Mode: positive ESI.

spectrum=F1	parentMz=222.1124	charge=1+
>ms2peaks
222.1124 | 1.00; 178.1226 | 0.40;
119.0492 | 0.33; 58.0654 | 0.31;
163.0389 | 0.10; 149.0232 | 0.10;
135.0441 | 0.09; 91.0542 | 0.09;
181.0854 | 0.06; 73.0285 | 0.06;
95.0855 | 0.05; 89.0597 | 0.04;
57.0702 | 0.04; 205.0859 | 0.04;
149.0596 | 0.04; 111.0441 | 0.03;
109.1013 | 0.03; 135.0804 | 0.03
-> Composition C12H16NO3+; not identified further. (p = 1.00). Observed at 0.4 min.
Annotated peaks: m/z 222.1124 C12H16NO3+ (precursor) | m/z 205.0859 C12H13O3+ | m/z 181.0854 C10H13O3+ | m/z 178.1226 C11H16NO+ | m/z 163.0389 C9H7O3+ | m/z 149.0596 C9H9O2+ | m/z 149.0232 C8H5O3+ | m/z 135.0804 C9H11O+ | m/z 135.0441 C8H7O2+ | m/z 119.0492 C8H7O+ | m/z 111.0441 C6H7O2+ | m/z 109.1013 C8H13+ | m/z 95.0855 C7H11+ | m/z 91.0542 C7H7+ | m/z 73.0285 C3H5O2+ | m/z 58.0654 C3H8N+ | m/z 57.0702 C4H9+

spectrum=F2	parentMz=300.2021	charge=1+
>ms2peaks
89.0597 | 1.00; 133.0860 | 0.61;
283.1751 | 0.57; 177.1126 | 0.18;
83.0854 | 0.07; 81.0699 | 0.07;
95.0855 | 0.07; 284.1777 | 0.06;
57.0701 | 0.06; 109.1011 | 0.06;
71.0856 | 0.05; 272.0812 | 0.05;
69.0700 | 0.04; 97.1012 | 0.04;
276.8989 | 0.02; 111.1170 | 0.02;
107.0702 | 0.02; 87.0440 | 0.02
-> C12H26O7, seen as [M+NH4]+; assigned to Hexaethylene glycol, OCCOCCOCCOCCOCCOCCO. (p = 0.91). Observed at 1.5 min.
Chance of each structure for C12H26O7 [M+NH4]+: Hexaethylene glycol, OCCOCCOCCOCCOCCOCCO (0.91) | other (0.09)
Annotated peaks: m/z 283.1751 C12H27O7+ | m/z 133.0860 C6H13O3+ | m/z 109.1011 C8H13+ | m/z 97.1012 C7H13+ | m/z 95.0855 C7H11+ | m/z 89.0597 C4H9O2+ | m/z 83.0854 C6H11+ | m/z 81.0699 C6H9+ | m/z 71.0856 C5H11+ | m/z 69.0700 C5H9+ | m/z 57.0701 C4H9+

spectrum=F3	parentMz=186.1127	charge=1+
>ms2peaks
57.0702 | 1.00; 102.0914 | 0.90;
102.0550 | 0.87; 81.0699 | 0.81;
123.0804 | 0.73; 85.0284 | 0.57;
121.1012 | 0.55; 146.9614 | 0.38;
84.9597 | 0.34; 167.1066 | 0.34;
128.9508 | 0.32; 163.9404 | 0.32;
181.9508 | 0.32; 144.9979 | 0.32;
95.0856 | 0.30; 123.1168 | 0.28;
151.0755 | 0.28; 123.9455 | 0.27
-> Ion C9H16NO3+, likely [M+H]+ of C9H15NO3; structure open. (p = 0.92). Observed at 0.5 min.
Chance of each structure for C9H15NO3 [M+H]+: 2-methyl-N-(3-oxobutanoyl)butanamide, CCC(C)C(=O)NC(=O)CC(C)=O (0.04) | N-(3-oxobutanoyl)pentanamide, CCCCC(=O)NC(=O)CC(C)=O (0.03) | CC(=O)CC(=O)NC(=O)CC(C)C (in silico) (0.03) | other (0.90)
Annotated peaks: m/z 151.0755 C9H11O2+ | m/z 123.0804 C8H11O+ | m/z 102.0914 C5H12NO+ | m/z 102.0550 C4H8NO2+ | m/z 95.0856 C7H11+ | m/z 85.0284 C4H5O2+ | m/z 81.0699 C6H9+ | m/z 57.0702 C4H9+

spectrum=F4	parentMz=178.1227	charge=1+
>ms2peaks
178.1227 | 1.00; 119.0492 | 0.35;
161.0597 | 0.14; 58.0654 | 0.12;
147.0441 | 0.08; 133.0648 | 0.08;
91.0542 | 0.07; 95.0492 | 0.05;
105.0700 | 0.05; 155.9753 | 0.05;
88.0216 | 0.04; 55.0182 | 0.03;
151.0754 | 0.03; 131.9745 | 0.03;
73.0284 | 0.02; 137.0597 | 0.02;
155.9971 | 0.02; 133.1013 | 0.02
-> Composition C11H16NO+; not identified further. Possibly formed in the source. (p = 0.96). Observed at 1.9 min.
Annotated peaks: m/z 178.1227 C11H16NO+ (precursor) | m/z 133.1013 C10H13+ | m/z 133.0648 C9H9O+ | m/z 119.0492 C8H7O+ | m/z 105.0700 C8H9+ | m/z 95.0492 C6H7O+ | m/z 91.0542 C7H7+ | m/z 58.0654 C3H8N+ | m/z 55.0182 C3H3O+

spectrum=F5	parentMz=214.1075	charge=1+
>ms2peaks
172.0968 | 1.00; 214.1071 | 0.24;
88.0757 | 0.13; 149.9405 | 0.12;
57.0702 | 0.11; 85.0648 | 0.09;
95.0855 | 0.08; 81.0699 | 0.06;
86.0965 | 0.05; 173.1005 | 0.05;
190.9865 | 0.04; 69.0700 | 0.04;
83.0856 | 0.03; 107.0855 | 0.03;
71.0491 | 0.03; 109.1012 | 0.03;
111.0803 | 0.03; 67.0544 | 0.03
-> Composition C10H16NO4+; not identified further. (p = 1.00). Observed at 0.8 min.
Annotated peaks: m/z 214.1071 C10H16NO4+ (precursor) | m/z 172.0968 C8H14NO3+ | m/z 95.0855 C7H11+ | m/z 88.0757 C4H10NO+ | m/z 86.0965 C5H12N+ | m/z 85.0648 C5H9O+ | m/z 81.0699 C6H9+ | m/z 57.0702 C4H9+

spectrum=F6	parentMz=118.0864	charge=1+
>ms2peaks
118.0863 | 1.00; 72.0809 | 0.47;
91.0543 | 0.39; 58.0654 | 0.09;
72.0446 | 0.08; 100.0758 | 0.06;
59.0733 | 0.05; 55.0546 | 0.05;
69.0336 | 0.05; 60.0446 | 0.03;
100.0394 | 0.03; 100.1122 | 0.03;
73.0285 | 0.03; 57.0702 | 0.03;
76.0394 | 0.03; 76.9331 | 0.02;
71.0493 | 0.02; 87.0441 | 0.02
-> Composition C5H12NO2+; not identified further. (p = 1.00). Observed at 1.6 min.
Annotated peaks: m/z 118.0863 C5H12NO2+ (precursor) | m/z 100.0758 C5H10NO+ | m/z 87.0441 C4H7O2+ | m/z 76.0394 C2H6NO2+ | m/z 73.0285 C3H5O2+ | m/z 72.0809 C4H10N+ | m/z 72.0446 C3H6NO+ | m/z 71.0493 C4H7O+ | m/z 69.0336 C4H5O+ | m/z 60.0446 C2H6NO+ | m/z 58.0654 C3H8N+ | m/z 57.0702 C4H9+ | m/z 55.0546 C4H7+

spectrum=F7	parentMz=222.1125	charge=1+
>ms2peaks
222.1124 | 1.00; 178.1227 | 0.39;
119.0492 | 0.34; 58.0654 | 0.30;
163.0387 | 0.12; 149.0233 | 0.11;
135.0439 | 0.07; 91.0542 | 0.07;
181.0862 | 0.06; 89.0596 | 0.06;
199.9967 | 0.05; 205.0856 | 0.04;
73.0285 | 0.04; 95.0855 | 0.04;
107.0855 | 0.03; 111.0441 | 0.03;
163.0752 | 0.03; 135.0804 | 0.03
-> Composition C12H16NO3+; not identified further. (p = 1.00). Observed at 0.8 min.
Annotated peaks: m/z 222.1124 C12H16NO3+ (precursor) | m/z 205.0856 C12H13O3+ | m/z 181.0862 C10H13O3+ | m/z 178.1227 C11H16NO+ | m/z 163.0752 C10H11O2+ | m/z 163.0387 C9H7O3+ | m/z 149.0233 C8H5O3+ | m/z 135.0804 C9H11O+ | m/z 135.0439 C8H7O2+ | m/z 119.0492 C8H7O+ | m/z 111.0441 C6H7O2+ | m/z 107.0855 C8H11+ | m/z 95.0855 C7H11+ | m/z 91.0542 C7H7+ | m/z 73.0285 C3H5O2+ | m/z 58.0654 C3H8N+

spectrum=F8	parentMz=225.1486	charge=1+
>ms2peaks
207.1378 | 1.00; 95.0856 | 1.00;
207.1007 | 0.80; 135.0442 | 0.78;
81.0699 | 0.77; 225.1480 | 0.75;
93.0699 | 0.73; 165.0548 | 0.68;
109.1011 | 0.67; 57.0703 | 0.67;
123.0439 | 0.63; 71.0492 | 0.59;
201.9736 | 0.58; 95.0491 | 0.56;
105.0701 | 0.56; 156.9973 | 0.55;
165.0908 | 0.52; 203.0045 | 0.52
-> Composition C13H21O3+; not identified further. (p = 0.98). Observed at 0.4 min.
Chance of each structure for C13H20O3 [M+H]+: Cadopherone D, CCC(C)C1=C2C(=O)OCC2C(C)C(C)O1 (0.14) | other (0.86)
Annotated peaks: m/z 225.1480 C13H21O3+ (precursor) | m/z 207.1378 C13H19O2+ | m/z 165.0908 C10H13O2+ | m/z 123.0439 C7H7O2+ | m/z 109.1011 C8H13+ | m/z 105.0701 C8H9+ | m/z 95.0856 C7H11+ | m/z 95.0491 C6H7O+ | m/z 93.0699 C7H9+ | m/z 81.0699 C6H9+ | m/z 71.0492 C4H7O+ | m/z 57.0703 C4H9+

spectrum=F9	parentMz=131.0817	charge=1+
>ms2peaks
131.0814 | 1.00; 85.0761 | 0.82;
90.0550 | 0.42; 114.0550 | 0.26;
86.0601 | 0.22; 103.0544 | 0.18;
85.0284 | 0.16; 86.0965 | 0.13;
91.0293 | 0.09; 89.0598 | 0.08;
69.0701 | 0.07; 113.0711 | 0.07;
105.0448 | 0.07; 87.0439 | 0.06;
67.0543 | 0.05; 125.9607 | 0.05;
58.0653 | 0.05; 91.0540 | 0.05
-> Composition C5H11N2O2+; not identified further. (p = 1.00). Observed at 0.1 min.
Annotated peaks: m/z 131.0814 C5H11N2O2+ (precursor) | m/z 114.0550 C5H8NO2+ | m/z 113.0711 C5H9N2O+ | m/z 90.0550 C3H8NO2+ | m/z 89.0598 C4H9O2+ | m/z 87.0439 C4H7O2+ | m/z 86.0601 C4H8NO+ | m/z 85.0761 C4H9N2+ | m/z 85.0284 C4H5O2+ | m/z 58.0653 C3H8N+

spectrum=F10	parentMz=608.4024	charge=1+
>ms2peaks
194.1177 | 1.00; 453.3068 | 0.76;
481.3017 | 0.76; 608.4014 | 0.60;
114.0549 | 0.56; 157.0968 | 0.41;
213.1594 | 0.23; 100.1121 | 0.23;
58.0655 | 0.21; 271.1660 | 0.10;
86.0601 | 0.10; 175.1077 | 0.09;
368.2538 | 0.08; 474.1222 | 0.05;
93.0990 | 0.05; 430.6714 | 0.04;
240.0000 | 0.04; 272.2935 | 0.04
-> Ion C31H54N5O7+, likely [M+H]+ of C31H53N5O7; structure open. Likely class: Peptidomimetics. (p = 0.97). Observed at 0.2 min.
Chance of each structure for C31H53N5O7 [M+H]+: CCC(C)C1NC(=O)C2CCCN2C(=O)C(C(C)CC)OC(=O)CCNC(=O)C(C)N(C)C(=O)C(C(C)CC)N(C)C1=O (0.07) | CCC(C)C1N=C(O)C2CCCN2C(=O)C(CC(C)C)OC(=O)CCN=C(O)C(C)N(C)C(=O)C(C(C)CC)N(C)C1=O (0.06) | other (0.87)
Annotated peaks: m/z 608.4014 C31H54N5O7+ (precursor) | m/z 481.3017 C24H41N4O6+ | m/z 453.3068 C23H41N4O5+ | m/z 368.2538 C19H34N3O4+ | m/z 271.1660 C13H23N2O4+ | m/z 213.1594 C11H21N2O2+ | m/z 194.1177 C11H16NO2+ | m/z 175.1077 C7H15N2O3+ | m/z 157.0968 C7H13N2O2+ | m/z 114.0549 C5H8NO2+ | m/z 100.1121 C6H14N+ | m/z 86.0601 C4H8NO+ | m/z 58.0655 C3H8N+

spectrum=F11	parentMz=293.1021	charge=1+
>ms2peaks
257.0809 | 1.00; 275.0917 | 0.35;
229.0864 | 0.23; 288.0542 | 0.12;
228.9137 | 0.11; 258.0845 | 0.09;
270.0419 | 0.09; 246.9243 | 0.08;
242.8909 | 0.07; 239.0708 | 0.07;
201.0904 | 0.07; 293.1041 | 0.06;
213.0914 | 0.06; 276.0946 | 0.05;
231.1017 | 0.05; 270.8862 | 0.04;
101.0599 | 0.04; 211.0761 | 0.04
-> Tentative: Altenuene (C15H16O6, [M+H]+), OC1CC2(C)OC(=O)c3c(O)cc(OC)cc3C2=CC1O, or a close isomer. Compound class: Organoheterocyclic compounds / Benzopyrans. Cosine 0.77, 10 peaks. Observed at 0.7 min.
Annotated peaks: m/z 293.1041 C15H17O6+ (precursor) | m/z 275.0917 C15H15O5+ | m/z 257.0809 C15H13O4+ | m/z 239.0708 C15H11O3+ | m/z 231.1017 C14H15O3+ | m/z 229.0864 C14H13O3+ | m/z 213.0914 C14H13O2+ | m/z 211.0761 C14H11O2+ | m/z 201.0904 C13H13O2+

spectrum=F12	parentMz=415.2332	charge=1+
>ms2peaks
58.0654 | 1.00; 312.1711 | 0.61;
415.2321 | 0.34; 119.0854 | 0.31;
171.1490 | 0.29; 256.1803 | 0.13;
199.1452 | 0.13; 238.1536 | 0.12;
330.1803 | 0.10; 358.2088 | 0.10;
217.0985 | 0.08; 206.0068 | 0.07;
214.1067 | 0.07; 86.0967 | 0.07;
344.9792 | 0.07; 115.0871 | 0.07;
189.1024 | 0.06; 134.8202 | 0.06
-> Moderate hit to Tentoxin, CC(C)CC1NC(=O)C(C)N(C)C(=O)CNC(=O)C(=Cc2ccccc2)N(C)C1=O; C22H30N4O4 as [M+H]+. The formula is firmer than the structure. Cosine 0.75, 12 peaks. Observed at 0.2 min.
Annotated peaks: m/z 415.2321 C22H31N4O4+ (precursor) | m/z 330.1803 C18H24N3O3+ | m/z 312.1711 C18H22N3O2+ | m/z 256.1803 C16H22N3+ | m/z 199.1452 C10H19N2O2+ | m/z 189.1024 C11H13N2O+ | m/z 171.1490 C9H19N2O+ | m/z 115.0871 C5H11N2O+ | m/z 86.0967 C5H12N+ | m/z 58.0654 C3H8N+

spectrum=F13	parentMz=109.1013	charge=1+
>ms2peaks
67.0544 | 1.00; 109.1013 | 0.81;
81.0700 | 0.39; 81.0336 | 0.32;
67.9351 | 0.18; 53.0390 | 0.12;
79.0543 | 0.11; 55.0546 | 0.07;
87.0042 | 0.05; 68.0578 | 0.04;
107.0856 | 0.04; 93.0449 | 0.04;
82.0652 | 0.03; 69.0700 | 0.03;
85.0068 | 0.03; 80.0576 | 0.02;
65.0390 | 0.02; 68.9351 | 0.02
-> Composition C8H13+; not identified further. (p = 1.00). Observed at 0.1 min.
Annotated peaks: m/z 109.1013 C8H13+ (precursor) | m/z 81.0700 C6H9+ | m/z 79.0543 C6H7+ | m/z 67.0544 C5H7+ | m/z 55.0546 C4H7+ | m/z 53.0390 C4H5+

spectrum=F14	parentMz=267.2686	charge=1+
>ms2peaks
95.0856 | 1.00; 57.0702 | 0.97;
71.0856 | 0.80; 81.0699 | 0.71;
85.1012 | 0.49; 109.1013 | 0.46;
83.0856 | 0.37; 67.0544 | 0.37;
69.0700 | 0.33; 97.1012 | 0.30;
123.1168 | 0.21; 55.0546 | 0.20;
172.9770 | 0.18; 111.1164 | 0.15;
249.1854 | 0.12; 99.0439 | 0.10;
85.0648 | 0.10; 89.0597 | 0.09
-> Composition C18H35O+; not identified further. Likely class: Fatty Acyls. (p = 1.00). Observed at 0.1 min.
Annotated peaks: m/z 123.1168 C9H15+ | m/z 111.1164 C8H15+ | m/z 109.1013 C8H13+ | m/z 97.1012 C7H13+ | m/z 95.0856 C7H11+ | m/z 85.1012 C6H13+ | m/z 85.0648 C5H9O+ | m/z 83.0856 C6H11+ | m/z 81.0699 C6H9+ | m/z 71.0856 C5H11+ | m/z 69.0700 C5H9+ | m/z 67.0544 C5H7+ | m/z 57.0702 C4H9+ | m/z 55.0546 C4H7+

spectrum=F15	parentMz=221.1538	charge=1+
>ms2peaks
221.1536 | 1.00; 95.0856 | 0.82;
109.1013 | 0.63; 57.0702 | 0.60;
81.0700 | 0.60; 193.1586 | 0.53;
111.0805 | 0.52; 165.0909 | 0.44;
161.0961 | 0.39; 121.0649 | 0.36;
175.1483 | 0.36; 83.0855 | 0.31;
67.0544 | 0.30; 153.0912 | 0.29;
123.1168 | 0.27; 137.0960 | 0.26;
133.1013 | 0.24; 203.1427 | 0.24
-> Composition C14H21O2+; not identified further. (p = 1.00). Observed at 0.1 min.
Annotated peaks: m/z 221.1536 C14H21O2+ (precursor) | m/z 203.1427 C14H19O+ | m/z 193.1586 C13H21O+ | m/z 175.1483 C13H19+ | m/z 165.0909 C10H13O2+ | m/z 161.0961 C11H13O+ | m/z 153.0912 C9H13O2+ | m/z 137.0960 C9H13O+ | m/z 133.1013 C10H13+ | m/z 123.1168 C9H15+ | m/z 121.0649 C8H9O+ | m/z 111.0805 C7H11O+ | m/z 109.1013 C8H13+ | m/z 95.0856 C7H11+ | m/z 83.0855 C6H11+ | m/z 81.0700 C6H9+ | m/z 67.0544 C5H7+ | m/z 57.0702 C4H9+

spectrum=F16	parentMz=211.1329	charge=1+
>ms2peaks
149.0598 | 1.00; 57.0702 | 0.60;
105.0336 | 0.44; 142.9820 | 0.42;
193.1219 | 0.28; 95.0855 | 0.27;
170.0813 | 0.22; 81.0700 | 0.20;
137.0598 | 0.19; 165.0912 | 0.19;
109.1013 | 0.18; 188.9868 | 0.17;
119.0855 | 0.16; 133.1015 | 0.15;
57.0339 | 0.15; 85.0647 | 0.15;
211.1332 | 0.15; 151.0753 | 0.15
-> The ion is best explained as C12H19O3+. Observed at 1.5 min.
Annotated peaks: m/z 211.1332 C12H19O3+ (precursor) | m/z 193.1219 C12H17O2+ | m/z 165.0912 C10H13O2+ | m/z 151.0753 C9H11O2+ | m/z 149.0598 C9H9O2+ | m/z 137.0598 C8H9O2+ | m/z 133.1015 C10H13+ | m/z 119.0855 C9H11+ | m/z 109.1013 C8H13+ | m/z 105.0336 C7H5O+ | m/z 95.0855 C7H11+ | m/z 85.0647 C5H9O+ | m/z 81.0700 C6H9+ | m/z 57.0702 C4H9+ | m/z 57.0339 C3H5O+

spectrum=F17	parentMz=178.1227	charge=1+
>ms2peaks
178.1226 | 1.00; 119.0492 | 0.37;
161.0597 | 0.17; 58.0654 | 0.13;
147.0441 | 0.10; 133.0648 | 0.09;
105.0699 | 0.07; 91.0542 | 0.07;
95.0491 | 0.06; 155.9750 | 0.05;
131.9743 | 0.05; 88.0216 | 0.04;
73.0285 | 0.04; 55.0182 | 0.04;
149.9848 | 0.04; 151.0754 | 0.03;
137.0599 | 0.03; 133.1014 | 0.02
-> Composition C11H16NO+; not identified further. Possibly formed in the source. (p = 0.96). Observed at 0.8 min.
Annotated peaks: m/z 178.1226 C11H16NO+ (precursor) | m/z 133.1014 C10H13+ | m/z 133.0648 C9H9O+ | m/z 119.0492 C8H7O+ | m/z 105.0699 C8H9+ | m/z 95.0491 C6H7O+ | m/z 91.0542 C7H7+ | m/z 58.0654 C3H8N+ | m/z 55.0182 C3H3O+

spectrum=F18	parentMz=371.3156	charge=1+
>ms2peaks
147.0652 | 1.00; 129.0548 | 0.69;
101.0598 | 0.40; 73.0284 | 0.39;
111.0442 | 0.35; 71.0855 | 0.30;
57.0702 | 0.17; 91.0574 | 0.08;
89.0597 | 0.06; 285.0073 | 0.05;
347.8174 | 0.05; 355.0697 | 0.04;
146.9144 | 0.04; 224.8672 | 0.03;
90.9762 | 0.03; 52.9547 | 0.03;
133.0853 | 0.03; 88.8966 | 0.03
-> C22H42O4, [M+H]+: Di(2-ethylhexyl) adipate or an isomer (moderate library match). CCCCC(CC)COC(=O)CCCCC(=O)OCC(CC)CCCC. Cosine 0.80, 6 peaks. Observed at 1.6 min.
Annotated peaks: m/z 147.0652 C6H11O4+ | m/z 129.0548 C6H9O3+ | m/z 111.0442 C6H7O2+ | m/z 101.0598 C5H9O2+ | m/z 71.0855 C5H11+ | m/z 57.0702 C4H9+

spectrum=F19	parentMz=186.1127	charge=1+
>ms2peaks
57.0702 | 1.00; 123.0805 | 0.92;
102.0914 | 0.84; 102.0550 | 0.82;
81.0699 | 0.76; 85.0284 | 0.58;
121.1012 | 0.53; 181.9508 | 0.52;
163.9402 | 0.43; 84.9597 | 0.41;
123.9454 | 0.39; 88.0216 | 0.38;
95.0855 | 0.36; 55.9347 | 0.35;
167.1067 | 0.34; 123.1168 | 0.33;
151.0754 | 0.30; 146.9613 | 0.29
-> Composition C9H16NO3+; not identified further. (p = 0.93). Observed at 2.1 min.
Annotated peaks: m/z 151.0754 C9H11O2+ | m/z 123.0805 C8H11O+ | m/z 95.0855 C7H11+ | m/z 85.0284 C4H5O2+ | m/z 81.0699 C6H9+ | m/z 57.0702 C4H9+

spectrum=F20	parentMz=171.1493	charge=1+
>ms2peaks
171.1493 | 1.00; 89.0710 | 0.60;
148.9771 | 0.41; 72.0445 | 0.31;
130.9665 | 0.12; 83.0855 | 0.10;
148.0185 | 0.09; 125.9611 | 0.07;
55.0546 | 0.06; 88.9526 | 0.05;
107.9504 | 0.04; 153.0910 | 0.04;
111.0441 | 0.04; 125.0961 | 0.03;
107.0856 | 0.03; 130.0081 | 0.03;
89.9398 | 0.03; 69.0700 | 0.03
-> Composition C9H19N2O+; not identified further. (p = 0.96). Observed at 0.9 min.
Chance of each structure for C9H18N2O [M+H]+: 3-Cyclohexyl-1,1-dimethylurea, CN(C)C(=O)NC1CCCCC1 (0.18) | other (0.82)
Annotated peaks: m/z 171.1493 C9H19N2O+ (precursor) | m/z 125.0961 C8H13O+ | m/z 107.0856 C8H11+ | m/z 89.0710 C3H9N2O+ | m/z 83.0855 C6H11+ | m/z 72.0445 C3H6NO+ | m/z 69.0700 C5H9+ | m/z 55.0546 C4H7+

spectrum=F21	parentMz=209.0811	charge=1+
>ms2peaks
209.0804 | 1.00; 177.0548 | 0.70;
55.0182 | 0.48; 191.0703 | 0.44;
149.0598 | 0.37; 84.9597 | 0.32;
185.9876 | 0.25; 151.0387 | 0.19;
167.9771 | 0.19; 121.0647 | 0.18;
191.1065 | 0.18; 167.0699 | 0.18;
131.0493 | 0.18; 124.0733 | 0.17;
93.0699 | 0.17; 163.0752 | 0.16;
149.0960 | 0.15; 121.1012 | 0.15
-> Composition C11H13O4+; not identified further. (p = 1.00). Observed at 0.4 min.
Annotated peaks: m/z 209.0804 C11H13O4+ (precursor) | m/z 191.0703 C11H11O3+ | m/z 177.0548 C10H9O3+ | m/z 167.0699 C9H11O3+ | m/z 163.0752 C10H11O2+ | m/z 151.0387 C8H7O3+ | m/z 149.0598 C9H9O2+ | m/z 131.0493 C9H7O+ | m/z 121.1012 C9H13+ | m/z 121.0647 C8H9O+ | m/z 93.0699 C7H9+ | m/z 55.0182 C3H3O+

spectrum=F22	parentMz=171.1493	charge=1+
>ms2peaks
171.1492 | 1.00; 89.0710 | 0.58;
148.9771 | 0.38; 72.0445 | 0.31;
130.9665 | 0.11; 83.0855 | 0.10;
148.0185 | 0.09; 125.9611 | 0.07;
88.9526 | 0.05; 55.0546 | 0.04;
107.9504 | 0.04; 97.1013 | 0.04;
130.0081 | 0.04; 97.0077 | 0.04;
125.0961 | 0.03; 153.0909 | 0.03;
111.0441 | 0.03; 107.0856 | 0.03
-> Composition C9H19N2O+; not identified further. (p = 0.96). Observed at 1.5 min.
Chance of each structure for C9H18N2O [M+H]+: 3-Cyclohexyl-1,1-dimethylurea, CN(C)C(=O)NC1CCCCC1 (0.18) | other (0.82)
Annotated peaks: m/z 171.1492 C9H19N2O+ (precursor) | m/z 125.0961 C8H13O+ | m/z 107.0856 C8H11+ | m/z 97.1013 C7H13+ | m/z 89.0710 C3H9N2O+ | m/z 83.0855 C6H11+ | m/z 72.0445 C3H6NO+ | m/z 55.0546 C4H7+

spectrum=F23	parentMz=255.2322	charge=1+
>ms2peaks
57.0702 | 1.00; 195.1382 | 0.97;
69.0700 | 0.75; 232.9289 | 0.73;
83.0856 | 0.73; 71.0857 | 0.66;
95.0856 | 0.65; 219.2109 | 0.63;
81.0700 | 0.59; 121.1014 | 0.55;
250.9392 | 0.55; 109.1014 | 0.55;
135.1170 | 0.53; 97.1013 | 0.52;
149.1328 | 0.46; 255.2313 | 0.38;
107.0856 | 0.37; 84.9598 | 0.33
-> Composition C16H31O2+; not identified further. Likely class: Fatty Acyls. (p = 1.00). Observed at 1.4 min.
Annotated peaks: m/z 255.2313 C16H31O2+ (precursor) | m/z 219.2109 C16H27+ | m/z 135.1170 C10H15+ | m/z 121.1014 C9H13+ | m/z 109.1014 C8H13+ | m/z 107.0856 C8H11+ | m/z 97.1013 C7H13+ | m/z 95.0856 C7H11+ | m/z 83.0856 C6H11+ | m/z 81.0700 C6H9+ | m/z 71.0857 C5H11+ | m/z 69.0700 C5H9+ | m/z 57.0702 C4H9+

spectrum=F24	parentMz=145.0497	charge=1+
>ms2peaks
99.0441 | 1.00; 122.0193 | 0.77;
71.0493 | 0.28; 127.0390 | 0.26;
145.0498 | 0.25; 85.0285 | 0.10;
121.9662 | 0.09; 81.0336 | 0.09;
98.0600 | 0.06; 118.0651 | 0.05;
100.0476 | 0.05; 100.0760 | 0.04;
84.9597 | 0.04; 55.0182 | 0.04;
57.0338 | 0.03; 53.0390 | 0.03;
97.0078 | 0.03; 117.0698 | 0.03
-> Composition C6H9O4+; not identified further. (p = 1.00). Observed at 1.0 min.
Annotated peaks: m/z 145.0498 C6H9O4+ (precursor) | m/z 127.0390 C6H7O3+ | m/z 99.0441 C5H7O2+ | m/z 85.0285 C4H5O2+ | m/z 81.0336 C5H5O+ | m/z 71.0493 C4H7O+

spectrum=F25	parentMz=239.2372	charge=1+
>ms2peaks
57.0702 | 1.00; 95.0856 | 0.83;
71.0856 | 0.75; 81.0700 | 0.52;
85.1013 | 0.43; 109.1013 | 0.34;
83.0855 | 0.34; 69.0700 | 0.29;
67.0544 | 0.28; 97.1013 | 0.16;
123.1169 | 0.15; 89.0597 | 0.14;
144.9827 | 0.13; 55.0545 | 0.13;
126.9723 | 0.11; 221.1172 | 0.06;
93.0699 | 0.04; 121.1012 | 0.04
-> Composition C16H31O+; not identified further. Likely class: Fatty Acyls. (p = 1.00). Observed at 0.1 min.
Annotated peaks: m/z 123.1169 C9H15+ | m/z 121.1012 C9H13+ | m/z 109.1013 C8H13+ | m/z 97.1013 C7H13+ | m/z 95.0856 C7H11+ | m/z 93.0699 C7H9+ | m/z 85.1013 C6H13+ | m/z 83.0855 C6H11+ | m/z 81.0700 C6H9+ | m/z 71.0856 C5H11+ | m/z 69.0700 C5H9+ | m/z 67.0544 C5H7+ | m/z 57.0702 C4H9+ | m/z 55.0545 C4H7+

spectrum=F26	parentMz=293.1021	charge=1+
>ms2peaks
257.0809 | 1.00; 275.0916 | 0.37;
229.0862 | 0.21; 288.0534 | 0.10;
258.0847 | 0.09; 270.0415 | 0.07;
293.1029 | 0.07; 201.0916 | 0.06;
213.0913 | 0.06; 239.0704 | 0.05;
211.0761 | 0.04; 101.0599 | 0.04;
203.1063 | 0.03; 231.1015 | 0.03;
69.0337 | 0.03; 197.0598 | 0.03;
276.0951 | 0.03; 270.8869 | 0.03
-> [M+H]+ of Altenuene (C15H16O6); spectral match. COc1cc(O)c2c(c1)C1=CC(O)C(O)CC1(C)OC2=O. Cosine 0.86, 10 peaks. Observed at 0.3 min.
Annotated peaks: m/z 293.1029 C15H17O6+ (precursor) | m/z 275.0916 C15H15O5+ | m/z 257.0809 C15H13O4+ | m/z 239.0704 C15H11O3+ | m/z 231.1015 C14H15O3+ | m/z 229.0862 C14H13O3+ | m/z 213.0913 C14H13O2+ | m/z 203.1063 C13H15O2+ | m/z 69.0337 C4H5O+

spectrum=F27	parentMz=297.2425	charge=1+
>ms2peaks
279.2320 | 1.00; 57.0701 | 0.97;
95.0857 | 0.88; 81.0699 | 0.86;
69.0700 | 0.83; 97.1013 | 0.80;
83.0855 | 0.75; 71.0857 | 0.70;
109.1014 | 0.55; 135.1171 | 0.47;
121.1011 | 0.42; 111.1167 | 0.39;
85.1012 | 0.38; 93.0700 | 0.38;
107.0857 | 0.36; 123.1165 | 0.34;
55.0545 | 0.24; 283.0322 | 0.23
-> Composition C18H33O3+; not identified further. (p = 1.00). Observed at 0.1 min.
Annotated peaks: m/z 279.2320 C18H31O2+ | m/z 135.1171 C10H15+ | m/z 123.1165 C9H15+ | m/z 121.1011 C9H13+ | m/z 111.1167 C8H15+ | m/z 109.1014 C8H13+ | m/z 107.0857 C8H11+ | m/z 97.1013 C7H13+ | m/z 95.0857 C7H11+ | m/z 93.0700 C7H9+ | m/z 85.1012 C6H13+ | m/z 83.0855 C6H11+ | m/z 81.0699 C6H9+ | m/z 71.0857 C5H11+ | m/z 69.0700 C5H9+ | m/z 57.0701 C4H9+ | m/z 55.0545 C4H7+

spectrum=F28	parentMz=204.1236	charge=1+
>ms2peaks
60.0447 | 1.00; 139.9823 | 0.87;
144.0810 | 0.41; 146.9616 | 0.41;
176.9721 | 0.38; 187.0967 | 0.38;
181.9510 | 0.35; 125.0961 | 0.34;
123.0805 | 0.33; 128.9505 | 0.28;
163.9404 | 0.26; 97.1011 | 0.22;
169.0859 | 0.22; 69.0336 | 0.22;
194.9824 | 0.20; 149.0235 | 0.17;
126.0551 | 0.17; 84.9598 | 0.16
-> Composition C9H18NO4+; not identified further. (p = 0.93). Observed at 1.0 min.
Annotated peaks: m/z 187.0967 C9H15O4+ | m/z 169.0859 C9H13O3+ | m/z 125.0961 C8H13O+ | m/z 123.0805 C8H11O+ | m/z 97.1011 C7H13+ | m/z 69.0336 C4H5O+

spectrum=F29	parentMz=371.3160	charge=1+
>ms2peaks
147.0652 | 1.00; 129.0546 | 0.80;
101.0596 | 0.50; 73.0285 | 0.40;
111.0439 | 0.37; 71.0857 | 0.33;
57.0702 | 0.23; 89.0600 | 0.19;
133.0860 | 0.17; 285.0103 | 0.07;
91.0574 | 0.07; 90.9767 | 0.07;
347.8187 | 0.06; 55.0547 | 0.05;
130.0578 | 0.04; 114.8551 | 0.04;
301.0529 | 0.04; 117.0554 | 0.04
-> Level 3: C22H42O4 | [M+H]+ | Di(2-ethylhexyl) adipate or isomer | CCCCC(CC)COC(=O)CCCCC(=O)OCC(CC)CCCC. (Lipids and lipid-like molecules / Fatty Acyls). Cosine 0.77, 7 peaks. Observed at 0.6 min.
Annotated peaks: m/z 147.0652 C6H11O4+ | m/z 129.0546 C6H9O3+ | m/z 111.0439 C6H7O2+ | m/z 101.0596 C5H9O2+ | m/z 71.0857 C5H11+ | m/z 57.0702 C4H9+ | m/z 55.0547 C4H7+

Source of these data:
Instrument: Q Exactive
Method: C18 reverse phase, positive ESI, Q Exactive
Run type: blank
Dataset: Chemical and Genetic Fungal Diversity
Tags: LCMS, ALTERNARIA
MassIVE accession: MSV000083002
